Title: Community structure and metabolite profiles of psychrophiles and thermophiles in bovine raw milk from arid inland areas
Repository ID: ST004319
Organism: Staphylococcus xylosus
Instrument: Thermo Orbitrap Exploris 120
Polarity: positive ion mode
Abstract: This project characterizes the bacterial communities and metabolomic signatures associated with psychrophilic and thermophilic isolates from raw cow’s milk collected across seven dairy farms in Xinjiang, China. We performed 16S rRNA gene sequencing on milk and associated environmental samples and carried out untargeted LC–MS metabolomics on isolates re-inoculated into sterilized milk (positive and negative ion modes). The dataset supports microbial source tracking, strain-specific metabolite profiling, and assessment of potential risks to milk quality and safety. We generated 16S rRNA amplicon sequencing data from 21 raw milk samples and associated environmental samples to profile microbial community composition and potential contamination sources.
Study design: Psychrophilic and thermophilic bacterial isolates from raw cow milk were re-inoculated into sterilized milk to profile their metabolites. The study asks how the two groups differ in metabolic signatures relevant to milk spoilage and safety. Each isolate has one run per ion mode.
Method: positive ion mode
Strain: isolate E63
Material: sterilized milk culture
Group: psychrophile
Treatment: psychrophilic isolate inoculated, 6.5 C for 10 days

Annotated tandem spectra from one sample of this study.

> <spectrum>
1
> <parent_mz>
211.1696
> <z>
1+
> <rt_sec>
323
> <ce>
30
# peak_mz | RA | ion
55.0545 | 350 | C4H7+
55.9551 | 75 | 
67.0545 | 345 | C5H7+
69.0699 | 514 | C5H9+
71.0495 | 145 | C4H7O+
72.0277 | 81 | 
81.0698 | 452 | C6H9+
83.0855 | 532 | C6H11+
85.0654 | 111 | C5H9O+
91.0545 | 138 | C7H7+
93.0700 | 259 | C7H9+
95.0856 | 999 | C7H11+
97.0650 | 266 | C6H9O+
97.1013 | 390 | C7H13+
105.0702 | 134 | C8H9+
107.0860 | 197 | C8H11+
109.1013 | 582 | C8H13+
110.1052 | 88 | 
111.0809 | 116 | C7H11O+
113.0618 | 74 | 
119.0857 | 346 | 
123.0809 | 79 | C8H11O+ (C5H12O lost)
133.1015 | 280 | C10H13+ (C3H10O2 lost)
137.0970 | 144 | C9H13O+ (C4H10O lost)
147.1174 | 139 | C11H15+ (C2H8O2 lost)
149.1335 | 146 | C11H17+ (C2H6O2 lost)
151.1115 | 89 | C10H15O+ (C3H8O lost)
151.1484 | 173 | C11H19+ (C2H4O2 lost)
175.1483 | 615 | C13H19+ (2 H2O lost)
176.1517 | 94 | 
193.1600 | 210 | 
Result: The ion is C13H23O2+. Estimated probability 1.00.

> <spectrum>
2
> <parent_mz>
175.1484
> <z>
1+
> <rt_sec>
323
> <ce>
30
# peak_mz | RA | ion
42.0339 | 16 | 
55.0542 | 37 | C4H7+
57.0699 | 31 | C4H9+
67.0545 | 70 | C5H7+
69.0699 | 28 | C5H9+
79.0544 | 52 | C6H7+ (C7H12 lost)
81.0700 | 205 | C6H9+ (C7H10 lost)
82.0734 | 11 | 
88.0218 | 11 | 
91.0543 | 181 | C7H7+ (C6H12 lost)
92.0578 | 13 | 
93.0700 | 195 | C7H9+ (C6H10 lost)
94.0733 | 13 | 
95.0856 | 164 | C7H11+ (C6H8 lost)
105.0700 | 241 | C8H9+ (C5H10 lost)
106.0732 | 16 | 
107.0856 | 94 | C8H11+ (C5H8 lost)
109.1013 | 33 | C8H13+ (C5H6 lost)
119.0857 | 415 | C9H11+ (C4H8 lost)
120.0890 | 26 | 
121.1014 | 18 | 
129.0690 | 11 | 
130.0326 | 10 | 
131.0857 | 37 | C10H11+ (C3H8 lost)
133.0655 | 13 | 
133.1014 | 495 | C10H13+ (C3H6 lost)
133.9295 | 22 | 
134.1042 | 36 | 
147.1171 | 224 | C11H15+ (C2H4 lost)
148.1203 | 23 | 
151.9385 | 39 | 
152.9388 | 34 | 
157.1014 | 23 | 
173.1332 | 17 | 
175.1484 | 999 | C13H19+ (precursor)
Result: The ion is C13H19+. Possibly formed in the source. Estimated probability 1.00.

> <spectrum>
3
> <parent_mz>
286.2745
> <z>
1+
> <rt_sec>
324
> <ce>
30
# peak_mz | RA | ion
57.0700 | 23 | 
86.0602 | 40 | C4H8NO+
100.0759 | 87 | C5H10NO+
268.2640 | 999 | C17H34NO+ (H2O lost)
269.2672 | 116 | 
286.2753 | 297 | C17H36NO2+ (precursor)
Result: Likely formula C17H35NO2 ([M+H]+, ion C17H36NO2+). Estimated probability 0.89.

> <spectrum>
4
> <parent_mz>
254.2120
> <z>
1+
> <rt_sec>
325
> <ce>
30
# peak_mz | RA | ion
57.0703 | 361 | C4H9+
67.0545 | 416 | C5H7+
69.0702 | 865 | C5H9+
71.0861 | 396 | C5H11+
81.0702 | 602 | C6H9+
95.0858 | 783 | C7H11+
97.1017 | 471 | C7H13+
109.1015 | 999 | C8H13+
135.1168 | 508 | C10H15+
152.1443 | 442 | C10H18N+
191.1792 | 478 | C14H23+ (CH5NO2 lost)
208.2076 | 779 | 
Result: The ion is C15H28NO2+. Estimated probability 1.00.

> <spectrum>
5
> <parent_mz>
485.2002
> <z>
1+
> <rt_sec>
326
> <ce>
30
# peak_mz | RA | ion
195.0637 | 295 | C8H12NaO4+
209.0784 | 405 | C9H14NaO4+
213.0725 | 389 | 
240.9863 | 95 | 
281.1009 | 314 | C12H18NaO6+
295.1154 | 999 | C13H20NaO6+
296.1218 | 98 | 
299.1108 | 739 | C12H20NaO7+
381.1523 | 695 | C17H26NaO8+
382.1547 | 114 | 
385.1469 | 307 | C16H26NaO9+
389.3589 | 91 | 
485.1983 | 697 | C21H34NaO11+ (precursor)
Result: Likely formula C21H34O11 ([M+Na]+, ion C21H34NaO11+). Likely class: Carboxylic acids and derivatives. Estimated probability 1.00.
Chance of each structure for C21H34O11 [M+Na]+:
- COC(=O)CC(C)OC(=O)CC(C)OC(=O)CC(C)OC(=O)CC(C)OC(=O)CC(C)O (in silico) (0.23)
- other (0.77)

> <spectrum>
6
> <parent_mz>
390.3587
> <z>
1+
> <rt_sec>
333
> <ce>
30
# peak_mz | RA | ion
149.0237 | 238 | 
162.0034 | 70 | 
328.3214 | 591 | C20H42NO2+ (C2H6O2 lost)
329.3202 | 107 | 
390.3577 | 999 | C22H48NO4+ (precursor)
Result: The ion is C22H48NO4+. Estimated probability 0.92.

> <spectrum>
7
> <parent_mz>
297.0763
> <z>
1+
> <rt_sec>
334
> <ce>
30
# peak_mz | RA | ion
62.0212 | 21 | 
282.0532 | 431 | C16H10O5+•
283.0565 | 45 | 
297.0768 | 999 | C17H13O5+ (precursor)
Result: The ion is C17H13O5+. Estimated probability 0.93.

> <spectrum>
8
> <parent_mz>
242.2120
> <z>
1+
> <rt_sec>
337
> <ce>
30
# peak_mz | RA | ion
67.0547 | 354 | C5H7+
69.0702 | 462 | C5H9+
81.0699 | 498 | C6H9+
83.0859 | 657 | C6H11+
95.0858 | 999 | C7H11+
97.1013 | 649 | C7H13+
107.0859 | 265 | C8H11+
109.1018 | 536 | C8H13+
116.0235 | 242 | 
123.1163 | 293 | C9H15+
Result: The ion is C14H28NO2+. Estimated probability 0.99.

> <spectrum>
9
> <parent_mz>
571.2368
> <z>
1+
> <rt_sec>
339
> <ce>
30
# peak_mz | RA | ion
61.0138 | 110 | 
63.9176 | 103 | 
89.0599 | 262 | C4H9O2+
195.0644 | 408 | 
209.0788 | 264 | C9H14NaO4+
213.0735 | 245 | C8H14NaO5+
281.0989 | 956 | 
295.1152 | 999 | C13H20NaO6+
299.1112 | 703 | C12H20NaO7+
367.1379 | 192 | C16H24NaO8+
381.1524 | 840 | C17H26NaO8+
385.1475 | 589 | C16H26NaO9+
453.1659 | 127 | 
467.1890 | 543 | C21H32NaO10+
471.1880 | 268 | C22H31O11+
571.2343 | 810 | C25H40NaO13+ (precursor)
Result: Likely formula C25H40O13 ([M+Na]+, ion C25H40NaO13+). Likely class: Carboxylic acids and derivatives. Estimated probability 0.98.
Chance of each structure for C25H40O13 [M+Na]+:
- COC(=O)CC(C)OC(=O)CC(C)OC(=O)CC(C)OC(=O)CC(C)OC(=O)CC(C)OC(=O)CC(C)O (in silico) (0.18)
- CCC(O)C(=O)OC(CC)C(=O)OC(CC)C(=O)OC(CC)C(=O)OC(CC)C(=O)OC(CC)C(=O)OC (0.04)
- other (0.78)

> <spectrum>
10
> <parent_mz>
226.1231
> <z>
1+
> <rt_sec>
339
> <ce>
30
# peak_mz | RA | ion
91.0544 | 999 | C7H7+
92.0576 | 47 | 
148.0763 | 32 | 
181.1014 | 69 | C14H13+ (CH3NO lost)
226.1235 | 61 | C15H16NO+ (precursor)
Result: The ion is C15H16NO+. Estimated probability 1.00.

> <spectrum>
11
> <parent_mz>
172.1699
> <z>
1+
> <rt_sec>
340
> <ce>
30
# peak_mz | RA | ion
41.0387 | 5 | 
42.0339 | 24 | C2H4N+
43.0543 | 14 | C3H7+
46.0652 | 74 | C2H8N+
55.0544 | 8 | C4H7+
57.0700 | 78 | C4H9+
59.0493 | 6 | 
67.0543 | 8 | 
69.0700 | 19 | C5H9+
71.0492 | 9 | C4H7O+
71.0857 | 31 | C5H11+
72.0445 | 41 | C3H6NO+
72.0809 | 8 | 
74.0602 | 53 | C3H8NO+ (C7H14 lost)
81.0701 | 7 | 
83.0857 | 18 | C6H11+ (C4H11NO lost)
85.1015 | 7 | 
86.0602 | 9 | C4H8NO+ (C6H14 lost)
88.0758 | 208 | C4H10NO+ (C6H12 lost)
89.0711 | 68 | 
95.0857 | 5 | 
100.0757 | 10 | C5H10NO+ (C5H12 lost)
102.0915 | 110 | C5H12NO+ (C5H10 lost)
116.1069 | 22 | C6H14NO+ (C4H8 lost)
130.0616 | 6 | 
130.1225 | 7 | 
130.9663 | 9 | 
131.9300 | 12 | 
145.1013 | 6 | 
148.9777 | 18 | 
149.9406 | 21 | 
172.1699 | 999 | C10H22NO+ (precursor)
Result: Likely formula C10H21NO ([M+H]+, ion C10H22NO+). Estimated probability 0.99.
Chance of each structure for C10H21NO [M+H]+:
- Decanamide, CCCCCCCCCC(N)=O (0.35)
- other (0.65)

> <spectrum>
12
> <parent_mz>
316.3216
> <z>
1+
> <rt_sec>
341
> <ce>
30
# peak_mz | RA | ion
57.0700 | 18 | C4H9+
70.0653 | 11 | 
71.0858 | 13 | C5H11+
85.1014 | 8 | C6H13+
88.0758 | 38 | 
102.0917 | 5 | 
106.0865 | 79 | 
298.3113 | 39 | C19H40NO+ (H2O lost)
299.3140 | 5 | 
316.3215 | 999 | C19H42NO2+ (precursor)
Result: The ion is C19H42NO2+. Estimated probability 1.00.

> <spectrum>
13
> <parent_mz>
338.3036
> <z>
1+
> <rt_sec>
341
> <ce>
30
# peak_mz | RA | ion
57.0700 | 193 | C4H9+
69.0702 | 231 | C5H9+
71.0858 | 156 | C5H11+
72.0807 | 63 | C4H10N+
81.0701 | 100 | C6H9+
83.0858 | 217 | C6H11+
85.1015 | 87 | C6H13+
95.0860 | 177 | C7H11+
97.0644 | 64 | C6H9O+
97.1014 | 236 | C7H13+
107.0855 | 83 | C8H11+
109.1011 | 75 | C8H13+
111.0806 | 81 | C7H11O+
111.1173 | 112 | C8H15+
114.0915 | 99 | C6H12NO+
121.1012 | 70 | C9H13+
135.1173 | 73 | C10H15+
137.1317 | 79 | 
149.1330 | 107 | C11H17+
153.1278 | 73 | C10H17O+
321.3107 | 77 | 
338.3044 | 999 | C19H41NNaO2+ (precursor)
Result: The ion is C19H41NNaO2+. Another ion of the same compound would help confirm this. Estimated probability 0.98.

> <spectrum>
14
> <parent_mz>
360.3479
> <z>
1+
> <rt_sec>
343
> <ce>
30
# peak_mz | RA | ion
88.0758 | 38 | C4H10NO+
102.0915 | 25 | C5H12NO+
123.1169 | 10 | 
298.3109 | 471 | C19H40NO+ (C2H6O2 lost)
299.3144 | 59 | 
324.3084 | 13 | 
342.3379 | 39 | C21H44NO2+ (H2O lost)
360.3480 | 999 | C21H46NO3+ (precursor)
Result: Likely formula C21H45NO3 ([M+H]+, ion C21H46NO3+). Estimated probability 0.88.
Chance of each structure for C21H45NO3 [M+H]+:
- CCCCCCCCCCCCCCCN(CCO)CCOCCO (in silico) (0.21)
- other (0.79)

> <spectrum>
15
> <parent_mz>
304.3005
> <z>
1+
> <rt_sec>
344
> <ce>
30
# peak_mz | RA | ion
57.0700 | 9 | 
58.0653 | 162 | C3H8N+
74.0601 | 11 | 
91.0544 | 460 | C7H7+
92.0575 | 25 | 
122.0814 | 13 | 
212.2378 | 387 | C14H30N+ (C7H8 lost)
213.2412 | 35 | 
256.2636 | 26 | 
304.3006 | 999 | C21H38N+ (precursor)
Result: The ion is C21H38N+. Estimated probability 1.00.

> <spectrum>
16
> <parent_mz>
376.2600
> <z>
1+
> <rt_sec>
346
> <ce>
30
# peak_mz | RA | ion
57.0700 | 33 | C4H9+
209.1291 | 28 | C11H17N2O2+
275.1766 | 8 | C16H23N2O2+
292.2024 | 44 | C16H26N3O2+ (C5H8O lost)
293.1862 | 78 | C16H25N2O3+ (C5H9N lost)
294.1898 | 11 | 
302.1871 | 113 | C17H24N3O2+ (C4H10O lost)
303.1907 | 17 | 
358.2498 | 23 | C21H32N3O2+ (H2O lost)
376.2599 | 999 | C21H34N3O3+ (precursor)
Result: The ion is C21H34N3O3+. Estimated probability 0.93.

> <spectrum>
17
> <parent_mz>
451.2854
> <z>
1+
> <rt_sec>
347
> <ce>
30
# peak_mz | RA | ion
71.0492 | 38 | 
74.0966 | 33 | 
81.0699 | 44 | C6H9+
95.0857 | 184 | C7H11+
99.0809 | 76 | C6H11O+
137.0962 | 41 | C9H13O+
155.0339 | 33 | 
169.1019 | 34 | 
183.0656 | 61 | C9H11O4+
185.0594 | 38 | 
185.0959 | 47 | C13H13O+
187.0771 | 61 | 
195.1168 | 35 | 
197.0965 | 35 | 
199.0759 | 56 | C13H11O2+
221.1324 | 35 | 
225.0916 | 62 | C15H13O2+
235.1489 | 49 | C18H19+
239.1070 | 52 | C16H15O2+
245.1344 | 31 | 
253.1592 | 84 | C18H21O+
263.1434 | 111 | C19H19O+
264.1481 | 34 | 
281.1543 | 999 | C19H21O2+
282.1587 | 167 | 
299.1646 | 599 | C19H23O3+
300.1685 | 111 | 
307.2084 | 43 | 
317.1899 | 48 | C23H25O+
335.2010 | 70 | C23H27O2+
345.2235 | 50 | 
363.2308 | 60 | 
415.2624 | 49 | 
433.2740 | 310 | C29H37O3+ (H2O lost)
434.2780 | 84 | 
451.2852 | 444 | C29H39O4+ (precursor)
Result: Tentative composition C29H39O4+. Estimated probability 0.65.

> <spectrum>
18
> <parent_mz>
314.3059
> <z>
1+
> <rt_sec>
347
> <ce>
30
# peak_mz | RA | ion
57.0699 | 26 | 
86.0602 | 38 | 
100.0759 | 69 | C5H10NO+
296.2953 | 999 | C19H38NO+ (H2O lost)
297.2986 | 139 | 
314.3054 | 284 | C19H40NO2+ (precursor)
Result: Likely formula C19H39NO2 ([M+H]+, ion C19H40NO2+). Estimated probability 0.90.
